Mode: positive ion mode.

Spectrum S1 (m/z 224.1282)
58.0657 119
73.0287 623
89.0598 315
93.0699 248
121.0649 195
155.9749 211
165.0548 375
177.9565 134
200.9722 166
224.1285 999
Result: Ion formula C12H18NO3+; adduct and structure open. Confidence 0.99. Elutes at 5 s.
Assigned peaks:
m/z 58.0657 C3H8N+
m/z 73.0287 C3H5O2+
m/z 93.0699 C7H9+
m/z 121.0649 C8H9O+
m/z 165.0548 C9H9O3+ loss of C3H9N
m/z 224.1285 precursor

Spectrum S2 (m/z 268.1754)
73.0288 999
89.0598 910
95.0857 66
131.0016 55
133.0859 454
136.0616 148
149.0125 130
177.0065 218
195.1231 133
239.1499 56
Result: Ion formula C11H26NO6+; adduct and structure open. Confidence 0.96. Elutes at 6 s.
Ranked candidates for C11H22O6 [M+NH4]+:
3-[2-[2-[2-(2-hydroxyethoxy)ethoxy]ethoxy]ethoxy]propanal, O=CCCOCCOCCOCCOCCO 0.25
CCOCCOCCOCCOCCOC=O (in silico) 0.06
2-[2-[2-[2-(oxiran-2-ylmethoxy)ethoxy]ethoxy]ethoxy]ethanol, OCCOCCOCCOCCOCC1CO1 0.03
not listed 0.66
Assigned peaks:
m/z 73.0288 C3H5O2+
m/z 89.0598 C4H9O2+
m/z 95.0857 C7H11+
m/z 133.0859 C6H13O3+
m/z 195.1231 C8H19O5+ loss of C3H7NO
m/z 239.1499 C10H23O6+ loss of CH3N

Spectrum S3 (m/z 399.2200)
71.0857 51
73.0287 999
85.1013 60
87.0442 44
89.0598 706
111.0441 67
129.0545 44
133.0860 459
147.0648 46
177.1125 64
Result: Likely formula C17H34O10 ([M+H]+, ion C17H35O10+). Confidence 0.92. Elutes at 7 s.
Ranked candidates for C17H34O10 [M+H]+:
O=COCCOCCOCCOCCOCCOCCOCCOCCO (in silico) 0.17
O=C(O)CCOCCOCCOCCOCCOCCOCCOCCO 0.15
not listed 0.68
Assigned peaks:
m/z 71.0857 C5H11+
m/z 73.0287 C3H5O2+
m/z 85.1013 C6H13+
m/z 87.0442 C4H7O2+
m/z 89.0598 C4H9O2+
m/z 111.0441 C6H7O2+
m/z 129.0545 C6H9O3+
m/z 133.0860 C6H13O3+
m/z 147.0648 C6H11O4+
m/z 177.1125 C8H17O4+

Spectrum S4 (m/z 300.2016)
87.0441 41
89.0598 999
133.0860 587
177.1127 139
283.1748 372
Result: Best structure, with high confidence: Hexaethylene glycol, OCCOCCOCCOCCOCCOCCO (C12H26O7, [M+NH4]+). Class: Organooxygen compounds. Confidence 0.94. Elutes at 10 s.
Ranked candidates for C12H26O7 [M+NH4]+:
Hexaethylene glycol, OCCOCCOCCOCCOCCOCCO 0.94
not listed 0.06
Assigned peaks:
m/z 87.0441 C4H7O2+
m/z 89.0598 C4H9O2+ from *CCOCCO
m/z 133.0860 C6H13O3+ from *CCOCCOCCO
m/z 283.1748 C12H27O7+ loss of NH3

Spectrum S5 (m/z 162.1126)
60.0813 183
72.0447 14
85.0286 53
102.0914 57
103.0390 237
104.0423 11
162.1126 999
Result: Ion formula C7H16NO3+; adduct and structure open. Confidence 1.00. Elutes at 16 s.
Assigned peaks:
m/z 60.0813 C3H10N+
m/z 72.0447 C3H6NO+ loss of C4H10O2
m/z 85.0286 C4H5O2+ loss of C3H11NO
m/z 102.0914 C5H12NO+ loss of C2H4O2
m/z 103.0390 C4H7O3+ loss of C3H9N
m/z 162.1126 precursor

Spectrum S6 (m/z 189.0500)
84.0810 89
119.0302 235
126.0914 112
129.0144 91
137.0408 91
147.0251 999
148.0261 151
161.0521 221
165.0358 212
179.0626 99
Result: No confident match or formula. Elutes at 18 s.

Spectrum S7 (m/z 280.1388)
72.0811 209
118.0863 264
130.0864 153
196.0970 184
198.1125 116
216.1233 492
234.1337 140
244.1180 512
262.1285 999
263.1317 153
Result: Likely formula C11H21NO7 ([M+H]+, ion C11H22NO7+). Class: Carboxylic acids and derivatives. Confidence 0.99. Elutes at 21 s.
Ranked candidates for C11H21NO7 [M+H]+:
N-(1-Deoxy-1-fructosyl)valine, CC(C)C(NCC1(O)OC(CO)C(O)C1O)C(=O)O 0.16
CC(C)C(NCC(=O)C(O)C(O)C(O)CO)C(=O)O 0.08
N-(1-deoxy-fructopyranos-1-yl)-valine betaine, CC(C)C(NCC1(O)OCC(O)C(O)C1O)C(=O)O 0.07
not listed 0.69
Assigned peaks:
m/z 72.0811 C4H10N+
m/z 118.0863 C5H12NO2+
m/z 130.0864 C6H12NO2+
m/z 196.0970 C10H14NO3+ loss of CH8O4
m/z 198.1125 C10H16NO3+ loss of CH6O4
m/z 216.1233 C10H18NO4+ loss of CH2O2 + H2O
m/z 234.1337 C10H20NO5+ loss of CH2O2
m/z 244.1180 C11H18NO5+ loss of 2 H2O
m/z 262.1285 C11H20NO6+ loss of H2O

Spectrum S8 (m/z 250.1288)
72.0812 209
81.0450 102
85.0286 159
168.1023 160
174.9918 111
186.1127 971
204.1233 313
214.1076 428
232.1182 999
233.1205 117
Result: Likely formula C10H19NO6 ([M+H]+, ion C10H20NO6+). Confidence 0.97. Elutes at 22 s.
Ranked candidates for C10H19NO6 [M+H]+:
CC(C)C(NCC1(O)OCC(O)C1O)C(=O)O (in silico) 0.14
CC(C)C(NCC(=O)C(O)C(O)CO)C(=O)O 0.13
O=C(O)CCCCNCC1(O)OCC(O)C1O 0.04
not listed 0.69
Assigned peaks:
m/z 72.0812 C4H10N+
m/z 85.0286 C4H5O2+
m/z 168.1023 C9H14NO2+ loss of CH6O4
m/z 186.1127 C9H16NO3+ loss of CH2O2 + H2O
m/z 204.1233 C9H18NO4+ loss of CH2O2
m/z 214.1076 C10H16NO4+ loss of 2 H2O
m/z 232.1182 C10H18NO5+ loss of H2O

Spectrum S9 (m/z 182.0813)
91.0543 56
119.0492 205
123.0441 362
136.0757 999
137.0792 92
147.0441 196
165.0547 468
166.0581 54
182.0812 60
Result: Neutral formula C9H11NO3 ([M+H]+); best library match Tyrosine, SMILES c1cc(O)ccc1CC(N)C(=O)O. Elutes at 23 s.
Assigned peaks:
m/z 91.0543 C7H7+ loss of C2H5NO3
m/z 119.0492 C8H7O+ loss of CH5NO2
m/z 123.0441 C7H7O2+ loss of C2H5NO
m/z 136.0757 C8H10NO+ loss of CH2O2
m/z 147.0441 C9H7O2+ loss of H2O + NH3
m/z 165.0547 C9H9O3+ loss of NH3
m/z 182.0812 precursor

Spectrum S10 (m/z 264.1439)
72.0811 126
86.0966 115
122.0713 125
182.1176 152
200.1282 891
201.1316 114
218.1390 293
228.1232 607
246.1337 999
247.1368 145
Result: Likely formula C11H21NO6 ([M+H]+, ion C11H22NO6+). Class: Carboxylic acids and derivatives. Confidence 0.96. Elutes at 23 s.
Ranked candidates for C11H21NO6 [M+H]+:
CC(C)CC(NCC(=O)C(O)C(O)CO)C(=O)O 0.19
CC(C)CC(NCC1(O)OCC(O)C1O)C(=O)O (in silico) 0.11
CCC(C)C(NCC(=O)C(O)C(O)CO)C(=O)O 0.04
not listed 0.66
Assigned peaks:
m/z 72.0811 C4H10N+
m/z 86.0966 C5H12N+
m/z 182.1176 C10H16NO2+ loss of CH6O4
m/z 200.1282 C10H18NO3+ loss of CH2O2 + H2O
m/z 218.1390 C10H20NO4+ loss of CH2O2
m/z 228.1232 C11H18NO4+ loss of 2 H2O
m/z 246.1337 C11H20NO5+ loss of H2O

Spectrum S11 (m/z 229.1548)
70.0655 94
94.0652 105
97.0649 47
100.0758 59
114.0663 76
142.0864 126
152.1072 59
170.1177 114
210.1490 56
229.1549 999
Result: Likely formula C11H20N2O3 ([M+H]+, ion C11H21N2O3+). Confidence 0.82. Elutes at 23 s.
Assigned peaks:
m/z 70.0655 C4H8N+
m/z 94.0652 C6H8N+
m/z 97.0649 C6H9O+
m/z 100.0758 C5H10NO+
m/z 142.0864 C7H12NO2+ loss of C4H9NO
m/z 152.1072 C9H14NO+ loss of C2H7NO2
m/z 170.1177 C9H16NO2+ loss of C2H5NO
m/z 229.1549 precursor

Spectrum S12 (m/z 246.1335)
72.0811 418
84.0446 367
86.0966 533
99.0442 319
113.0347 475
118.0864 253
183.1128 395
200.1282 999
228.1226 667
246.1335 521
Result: Ion formula C11H20NO5+; adduct and structure open. Class: Carboxylic acids and derivatives. Confidence 0.99. Elutes at 24 s.
Assigned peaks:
m/z 72.0811 C4H10N+
m/z 84.0446 C4H6NO+
m/z 86.0966 C5H12N+
m/z 99.0442 C5H7O2+
m/z 118.0864 C5H12NO2+
m/z 200.1282 C10H18NO3+ loss of CH2O2
m/z 228.1226 C11H18NO4+ loss of H2O
m/z 246.1335 precursor

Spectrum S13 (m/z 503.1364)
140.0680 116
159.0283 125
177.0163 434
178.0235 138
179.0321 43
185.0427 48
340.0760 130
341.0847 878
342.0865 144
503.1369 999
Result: Likely formula C19H28O14 ([M+Na]+, ion C19H28NaO14+). Confidence 0.97. Elutes at 27 s.
Ranked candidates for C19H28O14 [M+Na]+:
COc1cc(O)cc(OC2OC(CO)C(O)C(O)C2O)c1OC1OC(CO)C(O)C(O)C1O (in silico) 0.11
COc1c(OC2OC(CO)C(O)C(O)C2O)ccc(OC2OC(CO)C(O)C(O)C2O)c1O (in silico) 0.04
COc1cc(OC2OC(CO)C(O)C(O)C2O)cc(O)c1OC1OC(CO)C(O)C(O)C1O (in silico) 0.04
not listed 0.81
Assigned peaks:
m/z 159.0283 C6H7O5+
m/z 177.0163 C7H6NaO4+
m/z 178.0235 C7H7NaO4+•
m/z 179.0321 C7H8NaO4+
m/z 185.0427 C6H10NaO5+
m/z 340.0760 C13H17NaO9+•
m/z 341.0847 C13H18NaO9+
m/z 503.1369 precursor

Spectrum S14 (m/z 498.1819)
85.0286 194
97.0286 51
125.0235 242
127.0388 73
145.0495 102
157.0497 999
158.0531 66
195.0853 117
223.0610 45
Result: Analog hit: Orcinol gentiobioside | Cc1cc(O)cc(OC2OC(COC3OC(CO)C(O)C(O)C3O)C(O)C(O)C2O)c1 | [M+NH4]+ | delta +31.9898 | +O2. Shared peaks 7, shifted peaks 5. Likely C19H28O14, observed as [M+NH4]+. The scaffold is a hypothesis. Elutes at 27 s.
Assigned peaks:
m/z 85.0286 C4H5O2+
m/z 97.0286 C5H5O2+
m/z 127.0388 C6H7O3+
m/z 145.0495 C6H9O4+
m/z 157.0497 C7H9O4+
m/z 223.0610 C11H11O5+

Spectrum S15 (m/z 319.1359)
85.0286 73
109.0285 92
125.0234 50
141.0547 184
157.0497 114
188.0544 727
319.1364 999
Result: Unknown. Elutes at 28 s.

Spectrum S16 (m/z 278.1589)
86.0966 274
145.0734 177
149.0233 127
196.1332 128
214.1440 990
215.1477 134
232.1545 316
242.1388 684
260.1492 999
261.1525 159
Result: Likely formula C12H23NO6 ([M+H]+, ion C12H24NO6+). Confidence 0.96. Elutes at 28 s.
Assigned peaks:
m/z 86.0966 C5H12N+
m/z 149.0233 C8H5O3+
m/z 196.1332 C11H18NO2+ loss of CH6O4
m/z 214.1440 C11H20NO3+ loss of CH2O2 + H2O
m/z 232.1545 C11H22NO4+ loss of CH2O2
m/z 242.1388 C12H20NO4+ loss of 2 H2O
m/z 260.1492 C12H22NO5+ loss of H2O

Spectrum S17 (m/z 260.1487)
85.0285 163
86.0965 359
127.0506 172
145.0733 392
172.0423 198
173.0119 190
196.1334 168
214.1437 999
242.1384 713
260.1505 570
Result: Ion formula C12H22NO5+; adduct and structure open. Class: Carboxylic acids and derivatives. Confidence 0.98. Elutes at 31 s.
Assigned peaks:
m/z 85.0285 C4H5O2+
m/z 86.0965 C5H12N+
m/z 196.1334 C11H18NO2+ loss of CH2O2 + H2O
m/z 214.1437 C11H20NO3+ loss of CH2O2
m/z 242.1384 C12H20NO4+ loss of H2O
m/z 260.1505 precursor

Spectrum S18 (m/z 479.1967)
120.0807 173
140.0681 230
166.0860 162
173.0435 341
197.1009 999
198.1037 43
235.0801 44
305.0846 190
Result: Unassigned. Elutes at 32 s.

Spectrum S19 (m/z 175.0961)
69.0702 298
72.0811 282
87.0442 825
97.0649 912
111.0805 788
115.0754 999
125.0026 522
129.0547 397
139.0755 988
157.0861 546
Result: Likely formula C8H14O4 ([M+H]+, ion C8H15O4+). Confidence 0.86. Elutes at 33 s.
Assigned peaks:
m/z 69.0702 C5H9+
m/z 87.0442 C4H7O2+ loss of C4H8O2
m/z 97.0649 C6H9O+ loss of C2H6O3
m/z 111.0805 C7H11O+ loss of CH2O2 + H2O
m/z 115.0754 C6H11O2+ loss of C2H4O2
m/z 129.0547 C6H9O3+ loss of C2H6O
m/z 139.0755 C8H11O2+ loss of 2 H2O
m/z 157.0861 C8H13O3+ loss of H2O

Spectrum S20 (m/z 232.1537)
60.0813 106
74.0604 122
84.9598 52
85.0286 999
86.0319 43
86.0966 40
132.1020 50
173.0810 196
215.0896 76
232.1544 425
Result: CAR 4:0, C11H21NO4, [M+H]+; acylcarnitine by its class-specific fragments. Elutes at 35 s.
Assigned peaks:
m/z 60.0813 C3H10N+
m/z 74.0604 C3H8NO+
m/z 85.0286 C4H5O2+
m/z 86.0966 C5H12N+
m/z 132.1020 C6H14NO2+
m/z 173.0810 C8H13O4+ loss of C3H9N
m/z 232.1544 precursor

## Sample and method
Species: Homo sapiens
Acquired on: Q Exactive
Study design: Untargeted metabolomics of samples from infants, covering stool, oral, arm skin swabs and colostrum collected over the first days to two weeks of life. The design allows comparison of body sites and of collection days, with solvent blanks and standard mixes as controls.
This injection: time: day 4; material: feces; method: C18 reverse phase, positive ESI, Q Exactive; extract: ethanol-water (9:1)
